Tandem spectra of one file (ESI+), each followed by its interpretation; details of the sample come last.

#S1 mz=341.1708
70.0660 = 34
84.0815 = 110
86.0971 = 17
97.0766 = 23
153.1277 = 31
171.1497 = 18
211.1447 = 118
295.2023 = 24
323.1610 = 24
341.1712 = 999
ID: Main product ions: 211.1447 C11H19N2O2+, 153.1277 C10H17O+, 84.0815 C5H10N+, 70.0660 C4H8N+. Ion formula C16H25N2O6+; adduct and structure open. Eluted at 577 s.

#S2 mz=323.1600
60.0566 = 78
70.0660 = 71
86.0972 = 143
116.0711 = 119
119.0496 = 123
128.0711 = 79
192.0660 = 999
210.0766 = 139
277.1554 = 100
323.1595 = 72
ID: Main product ions: 192.0660 C10H10NO3+, 86.0972 C5H12N+. Ion formula C16H23N2O5+; adduct and structure open. Likely class: Carboxylic acids and derivatives. Eluted at 579 s.

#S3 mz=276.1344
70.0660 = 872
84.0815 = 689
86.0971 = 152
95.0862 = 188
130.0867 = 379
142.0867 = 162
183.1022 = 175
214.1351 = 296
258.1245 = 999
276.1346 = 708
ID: Assigned ions: 258.1245 C14H16N3O2+, 214.1351 C13H16N3+, 130.0867 C6H12NO2+, 95.0862 C7H11+, 84.0815 C5H10N+, 70.0660 C4H8N+. Ion formula C14H18N3O3+; adduct and structure open. Eluted at 582 s.

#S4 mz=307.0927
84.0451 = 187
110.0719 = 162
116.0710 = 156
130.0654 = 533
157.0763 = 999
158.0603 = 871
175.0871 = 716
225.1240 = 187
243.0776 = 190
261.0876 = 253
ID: Ion C14H15N2O6+, likely [M+H]+ of C14H14N2O6; structure open. Eluted at 582 s.

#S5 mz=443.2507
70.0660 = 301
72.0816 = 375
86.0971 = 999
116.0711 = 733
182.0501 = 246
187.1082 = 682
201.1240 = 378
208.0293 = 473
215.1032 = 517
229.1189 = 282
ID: Peaks explained: 187.1082 C8H15N2O3+, 116.0711 C5H10NO2+, 86.0971 C5H12N+. Ion C20H35N4O7+, likely [M+H]+ of C20H34N4O7; structure open. Eluted at 583 s.

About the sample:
Source: Mus musculus
Instrument: Q-Exactive
Study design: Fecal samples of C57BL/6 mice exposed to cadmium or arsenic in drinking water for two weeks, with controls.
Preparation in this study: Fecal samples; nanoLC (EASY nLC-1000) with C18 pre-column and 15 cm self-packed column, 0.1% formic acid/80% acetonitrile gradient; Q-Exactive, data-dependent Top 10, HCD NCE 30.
Sample: strain: C57BL/6; time: 2 weeks exposure; method: nanoLC Q-Exactive positive DDA; medium: drinking water; material: feces
Title: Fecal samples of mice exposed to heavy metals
